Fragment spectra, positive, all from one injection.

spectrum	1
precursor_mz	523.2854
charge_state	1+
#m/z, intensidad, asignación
85.0277, 0.18, C4H5O2+
184.0723, 0.04, 
217.0309, 0.09, C6H10NaO7+
329.2433, 0.11, C20H34NaO2+
347.2542, 1.00, C20H36NaO3+
465.2434, 0.05, 
505.2394, 0.08, 
END
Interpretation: Likely formula C26H44O9 ([M+Na]+, ion C26H44NaO9+). Estimated probability 0.94. Observed at 754 s.

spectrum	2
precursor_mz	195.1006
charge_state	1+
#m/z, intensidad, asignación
67.0536, 0.29, C5H7+
71.0485, 1.00, C4H7O+
79.0535, 0.29, C6H7+
91.0535, 0.24, C7H7+
93.0691, 0.37, C7H9+
95.0847, 0.31, C7H11+
107.0846, 0.27, C8H11+
108.0561, 0.40, C7H8O+•
123.0431, 0.26, C7H7O2+
135.0432, 0.32, C8H7O2+
135.0796, 0.23, C9H11O+
138.0653, 1.00, 
153.0538, 0.34, C8H9O3+
163.0381, 0.48, 
163.0744, 0.89, C10H11O2+
165.0690, 0.26, 
177.0901, 0.24, C11H13O2+
195.1011, 0.84, C11H15O3+ (precursor)
END
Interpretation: The ion is C11H15O3+. Estimated probability 1.00. Observed at 753 s.

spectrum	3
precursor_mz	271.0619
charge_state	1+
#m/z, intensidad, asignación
91.0538, 0.05, C7H7+
116.0490, 0.01, C8H6N+
140.0255, 0.19, C7H7ClN+
158.0468, 0.02, 
165.0207, 0.11, C8H6ClN2+
166.0049, 0.01, C8H5ClNO+
168.0203, 0.01, C8H7ClNO+
193.0154, 0.01, C9H6ClN2O+ (piece *C1=NCC(=O)Nc2ccc(Cl)cc21)
207.0911, 0.01, C14H11N2+
208.0986, 0.09, C14H12N2+•
214.0409, 0.01, C13H9ClN+
226.0408, 0.04, C14H9ClN+
227.0209, 0.01, 
242.0595, 0.01, 
243.0162, 0.01, 
243.0672, 0.08, C14H12ClN2+
257.0319, 0.01, 
271.0619, 1.00, C15H12ClN2O+ (precursor)
END
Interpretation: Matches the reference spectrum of Nordiazepam. Formula C15H11ClN2O, ion [M+H]+, structure O=C1CN=C(c2ccccc2)c2cc(Cl)ccc2N1. Class: Benzodiazepines. Observed at 754 s.

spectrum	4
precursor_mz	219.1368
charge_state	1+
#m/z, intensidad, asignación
77.0381, 0.16, C6H5+
91.0536, 0.21, C7H7+
95.0485, 0.61, C6H7O+
105.0441, 0.22, 
105.0692, 0.18, C8H9+
107.0484, 0.13, C7H7O+
117.0692, 0.56, C9H9+
119.0848, 0.15, C9H11+
121.0641, 0.12, C8H9O+
131.0848, 0.16, C10H11+
140.9998, 0.15, 
145.1005, 1.00, C11H13+
155.0849, 0.36, C12H11+
159.1162, 0.16, C12H15+
163.0746, 0.38, C10H11O2+
173.0954, 0.55, C12H13O+
191.1060, 0.20, C12H15O2+
219.1375, 0.14, C14H19O2+ (precursor)
END
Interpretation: The ion is C14H19O2+. Estimated probability 1.00. Observed at 753 s.

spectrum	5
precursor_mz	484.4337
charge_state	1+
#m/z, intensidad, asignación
57.0695, 0.04, 
60.0802, 0.17, C3H10N+
85.0276, 1.00, C4H5O2+
95.0847, 0.05, C7H11+
104.1060, 0.29, C5H14NO+
144.1004, 0.03, 
184.0721, 0.11, 
185.0948, 0.33, 
186.0980, 0.09, 
308.2548, 0.14, 
425.3595, 0.04, C26H49O4+
484.4340, 0.34, C29H58NO4+ (precursor)
END
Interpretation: Fragments are those of a acylcarnitine. Mass fits CAR 22:0, C29H57NO4, as [M+H]+. Observed at 753 s.

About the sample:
Organism: Homo sapiens
Instrument: Orbitrap Fusion Lumos
Preparation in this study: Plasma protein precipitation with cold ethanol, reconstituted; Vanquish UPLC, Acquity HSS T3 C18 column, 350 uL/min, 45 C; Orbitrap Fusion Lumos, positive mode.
Method: C18 HSS T3, positive mode
Extract: cold ethanol protein precipitation
Material: plasma (NIST SRM 1950)
Study: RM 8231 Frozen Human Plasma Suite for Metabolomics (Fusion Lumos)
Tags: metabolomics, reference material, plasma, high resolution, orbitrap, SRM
